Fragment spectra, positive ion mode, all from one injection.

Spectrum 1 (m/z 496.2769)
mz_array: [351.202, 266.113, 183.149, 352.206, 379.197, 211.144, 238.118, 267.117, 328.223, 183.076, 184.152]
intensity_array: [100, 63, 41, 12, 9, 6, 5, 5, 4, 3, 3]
ion: ["C17H27N4O4+ loss of C6H11NO3", "C12H16N3O4+", "C10H19N2O+", null, "C18H27N4O5+ loss of C5H11NO2", "C11H19N2O2+", "C11H16N3O3+", null, null, null, null]
C23H38N5O7+; most likely C23H37N5O7 as [M+H]+. No structure assigned. Class: Polypeptides. Eluted at 2.8 min.
Ranked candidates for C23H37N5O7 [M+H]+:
- 0.15 CCC(C)C(NC(=O)C1CCCN1C(=O)CNC(=O)C1CCC(=O)N1)C(=O)NC(C(=O)O)C(C)C (in silico)
- 0.04 CC(C)CC(NC(=O)C1CCCN1C(=O)CNC(=O)C1CCC(=O)N1)C(=O)NC(C(=O)O)C(C)C (in silico)
- 0.81 not listed

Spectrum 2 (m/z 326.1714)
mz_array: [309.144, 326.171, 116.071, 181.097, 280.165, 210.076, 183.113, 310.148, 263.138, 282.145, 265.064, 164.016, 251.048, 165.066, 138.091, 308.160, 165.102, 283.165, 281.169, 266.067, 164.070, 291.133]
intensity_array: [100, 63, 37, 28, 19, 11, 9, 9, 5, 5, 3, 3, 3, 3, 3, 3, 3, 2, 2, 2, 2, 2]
ion: ["C15H21N2O5+ loss of NH3", "precursor", "C5H10NO2+", "C9H13N2O2+ loss of C6H11NO3", "C14H22N3O3+ loss of CH2O2", "C10H12NO4+ loss of C5H12N2O", "C9H15N2O2+ loss of C6H9NO3", null, "C14H19N2O3+ loss of CH5NO2", "C13H20N3O4+ loss of C2H4O", null, null, null, null, null, null, null, null, null, null, null, null]
C15H24N3O5+; most likely C15H23N3O5 as [M+H]+. No structure assigned. Eluted at 2.9 min.

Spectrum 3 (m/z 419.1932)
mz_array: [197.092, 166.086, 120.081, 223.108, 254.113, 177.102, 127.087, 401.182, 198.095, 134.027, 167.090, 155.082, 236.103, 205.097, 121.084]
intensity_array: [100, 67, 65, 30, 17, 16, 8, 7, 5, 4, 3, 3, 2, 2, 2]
ion: ["C9H13N2O3+", "C9H12NO2+", "C8H10N+", "C11H15N2O3+ loss of C9H12N2O3", "C11H16N3O4+ loss of C9H11NO2", "C10H13N2O+", "C6H11N2O+", "C20H25N4O5+ loss of H2O", null, null, null, null, null, null, null]
C20H27N4O6+; most likely C20H26N4O6 as [M+H]+. No structure assigned. Eluted at 3.0 min.

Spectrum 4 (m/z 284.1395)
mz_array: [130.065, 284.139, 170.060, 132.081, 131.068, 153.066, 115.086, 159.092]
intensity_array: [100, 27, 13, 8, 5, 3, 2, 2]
ion: ["C9H8N+ indolylmethyl (quinolinium)", "precursor", "C11H8NO+ loss of C5H10N2O", "C9H10N+ loss of C7H8N2O2", null, "C7H9N2O2+ loss of C9H9N", "C5H11N2O+ loss of C11H7NO", "C10H11N2+ tryptophan immonium"]
Neutral formula C16H17N3O2 ([M+H]+); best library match cyclo(L-Trp-L-Pro), SMILES O=C1NC(Cc2c[nH]c3ccccc23)C(=O)N2CCCC12. Belongs to Carboxylic acids and derivatives. Eluted at 3.0 min.

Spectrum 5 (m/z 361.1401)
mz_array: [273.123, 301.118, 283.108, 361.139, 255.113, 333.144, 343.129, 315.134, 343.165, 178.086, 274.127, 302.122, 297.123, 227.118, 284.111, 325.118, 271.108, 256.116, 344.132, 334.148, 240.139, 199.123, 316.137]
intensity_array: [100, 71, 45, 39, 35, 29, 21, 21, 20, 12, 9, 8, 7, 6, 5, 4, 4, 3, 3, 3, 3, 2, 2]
ion: ["C15H17N2O3+ loss of C3H4O3", "C16H17N2O4+ loss of C2H4O2", "C16H15N2O3+ loss of C2H6O3", "precursor", "C15H15N2O2+ loss of C3H6O4", "C17H21N2O5+ loss of CO", "C18H19N2O5+ loss of H2O", "C17H19N2O4+ loss of CH2O2", null, "C10H12NO2+ loss of C8H9NO4", null, null, "C17H17N2O3+ loss of CH2O2 + H2O", "C14H15N2O+ loss of C4H6O5", null, null, null, null, null, null, null, null, null]
C18H21N2O6+; most likely C18H20N2O6 as [M+H]+. No structure assigned. Eluted at 3.5 min.
Ranked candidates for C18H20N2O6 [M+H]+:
- 0.09 CC1=C(CCC(=O)O)C(=Cc2[nH]c(C=O)c(C)c2CCC(=O)O)NC1=O (in silico)
- 0.03 Cc1c(-c2[nH]c(C=O)c(CCC(=O)O)c2C)[nH]c(C=O)c1CCC(=O)O (in silico)
- 0.03 Cc1c(C=O)[nH]c(-c2[nH]c(C=O)c(C)c2CCC(=O)O)c1CCC(=O)O (in silico)
- 0.85 not listed

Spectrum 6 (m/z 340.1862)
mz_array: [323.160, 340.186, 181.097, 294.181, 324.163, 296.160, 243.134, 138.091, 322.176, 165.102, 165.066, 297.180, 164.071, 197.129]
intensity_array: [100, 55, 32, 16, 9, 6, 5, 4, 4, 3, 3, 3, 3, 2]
ion: ["C16H23N2O5+ loss of NH3", "precursor", "C9H13N2O2+ loss of C7H13NO3", "C15H24N3O3+ loss of CH2O2", null, "C14H22N3O4+ loss of C2H4O", "C11H19N2O4+ loss of C5H7NO", null, null, null, null, null, null, null]
C16H26N3O5+; most likely C16H25N3O5 as [M+H]+. No structure assigned. Eluted at 3.6 min.

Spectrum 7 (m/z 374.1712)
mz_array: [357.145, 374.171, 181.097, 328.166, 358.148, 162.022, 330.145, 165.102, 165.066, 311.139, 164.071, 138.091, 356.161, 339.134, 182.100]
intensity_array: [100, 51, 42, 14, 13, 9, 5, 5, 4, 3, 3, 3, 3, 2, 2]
ion: ["C19H21N2O5+ loss of NH3", "precursor", "C9H13N2O2+ loss of C10H11NO3", "C18H22N3O3+ loss of CH2O2", null, null, "C17H20N3O4+ loss of C2H4O", "C9H13N2O+", null, null, null, null, null, null, null]
Composition C19H24N3O5+; not identified further. Eluted at 3.7 min.

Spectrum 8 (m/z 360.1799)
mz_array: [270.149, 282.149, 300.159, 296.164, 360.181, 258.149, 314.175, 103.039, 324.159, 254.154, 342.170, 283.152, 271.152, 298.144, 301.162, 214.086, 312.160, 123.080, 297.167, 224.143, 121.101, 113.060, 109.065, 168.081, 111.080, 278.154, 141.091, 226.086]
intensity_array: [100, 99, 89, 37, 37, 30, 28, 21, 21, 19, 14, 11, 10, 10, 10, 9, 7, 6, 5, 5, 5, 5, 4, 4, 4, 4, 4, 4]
ion: ["C17H20NO2+ loss of C3H6O3", "C18H20NO2+ loss of C2H6O3", "C18H22NO3+ loss of C2H4O2", "C19H22NO2+ loss of CH2O2 + H2O", "precursor", "C16H20NO2+ loss of C4H6O3", "C19H24NO3+ loss of CH2O2", "C4H7O3+", "C20H22NO3+ loss of 2 H2O", "C17H20NO+ loss of C3H6O4", "C20H24NO4+ loss of H2O", null, null, "C18H20NO3+ loss of C2H6O2", null, "C13H12NO2+ loss of C7H14O3", "C19H22NO3+ loss of CH4O2", "C8H11O+", null, "C16H18N+ loss of C4H8O5", "C9H13+", "C6H9O2+", null, null, null, null, null, null]
C20H26NO5+; most likely C20H25NO5 as [M+H]+. No structure assigned. Eluted at 5.0 min.

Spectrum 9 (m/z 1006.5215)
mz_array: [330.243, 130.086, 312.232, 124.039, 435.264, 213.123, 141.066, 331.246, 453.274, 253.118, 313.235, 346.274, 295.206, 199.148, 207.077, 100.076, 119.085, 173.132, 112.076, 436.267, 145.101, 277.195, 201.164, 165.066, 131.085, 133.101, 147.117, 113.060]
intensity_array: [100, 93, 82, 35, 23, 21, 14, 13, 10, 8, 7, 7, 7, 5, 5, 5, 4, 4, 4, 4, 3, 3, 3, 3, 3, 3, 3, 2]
Not annotated. Eluted at 6.3 min.

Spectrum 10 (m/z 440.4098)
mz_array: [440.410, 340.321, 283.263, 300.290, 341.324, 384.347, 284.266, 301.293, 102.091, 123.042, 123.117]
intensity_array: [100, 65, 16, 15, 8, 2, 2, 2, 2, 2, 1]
ion: ["precursor", "C21H42NO2+ loss of C6H12O", "C18H35O2+ loss of C9H19NO", "C18H38NO2+ loss of C9H16O", null, null, null, null, null, null, null]
C27H54NO3+; most likely C27H53NO3 as [M+H]+. No structure assigned. Eluted at 7.5 min.
Ranked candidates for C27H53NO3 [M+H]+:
- 0.20 CCCCCCCCCCCCCCCC(=O)OCCN1C(C)(C)CC(O)CC1(C)C (in silico)
- 0.80 not listed

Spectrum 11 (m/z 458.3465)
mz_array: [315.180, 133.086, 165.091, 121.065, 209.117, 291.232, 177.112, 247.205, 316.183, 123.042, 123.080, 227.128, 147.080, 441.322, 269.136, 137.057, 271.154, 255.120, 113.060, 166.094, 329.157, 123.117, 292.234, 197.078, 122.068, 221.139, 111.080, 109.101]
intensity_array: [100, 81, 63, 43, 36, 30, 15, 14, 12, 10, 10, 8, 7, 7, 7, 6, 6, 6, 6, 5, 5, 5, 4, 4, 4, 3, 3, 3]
ion: ["C16H27O6+ loss of C9H21N", null, "C10H13O2+", "C8H9O+", "C12H17O3+", null, null, "C17H27O+", null, null, "C8H11O+", "C12H19O4+", "C10H11O+", "C25H45O6+ loss of NH3", null, null, "C14H23O5+ loss of C11H25NO", null, "C6H9O2+", null, null, "C9H15+", null, null, null, null, null, null]
C25H48NO6+; most likely C25H44O6 as [M+NH4]+. No structure assigned. Class: Benzene and substituted derivatives. Eluted at 7.7 min.
Ranked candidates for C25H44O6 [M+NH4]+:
- 0.43 CCCCCCC(C)(C)c1ccc(OCCOCCOCCOCCOCCO)cc1
- 0.11 CCCCCCCCCc1ccc(OCCOCCOCCOCCOCCO)cc1
- 0.04 CCCCCC(C)(CC)c1ccc(OCCOCCOCCOCCOCCO)cc1
- 0.04 CCC(C)CCC(CC)c1ccc(OCCOCCOCCOCCOCCO)cc1
- 0.38 not listed

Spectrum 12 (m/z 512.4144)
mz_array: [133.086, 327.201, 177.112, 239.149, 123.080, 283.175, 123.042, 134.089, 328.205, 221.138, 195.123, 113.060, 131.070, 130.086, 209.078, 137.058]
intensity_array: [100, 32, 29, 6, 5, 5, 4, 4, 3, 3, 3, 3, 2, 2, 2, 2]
ion: ["C6H13O3+", "C14H31O8+ loss of C12H27N", "C8H17O4+", "C10H23O6+", "C8H11O+", "C12H27O7+", null, null, null, null, null, null, null, null, null, null]
C26H58NO8+; most likely C26H54O8 as [M+NH4]+. No structure assigned. Class: Organooxygen compounds. Eluted at 7.8 min.
Ranked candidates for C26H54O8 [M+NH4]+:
- 0.38 Dodecylheptaglycol, CCCCCCCCCCCCOCCOCCOCCOCCOCCOCCOCCO
- 0.04 CCCCCCCCCCC(C)OCCOCCOCCOCCOCCOCCOCCO (in silico)
- 0.04 CCCCCCCC(CCCC)OCCOCCOCCOCCOCCOCCOCCO
- 0.54 not listed

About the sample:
Organism or sample type: Streptomyces sp.
MS platform: Q Exactive
Study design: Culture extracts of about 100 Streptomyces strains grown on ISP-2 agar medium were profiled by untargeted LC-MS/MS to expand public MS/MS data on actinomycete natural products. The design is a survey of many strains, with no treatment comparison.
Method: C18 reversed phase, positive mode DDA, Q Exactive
Extract: methanol
Time: 14 days
Material: culture extract
Medium: ISP-2 agar
Title: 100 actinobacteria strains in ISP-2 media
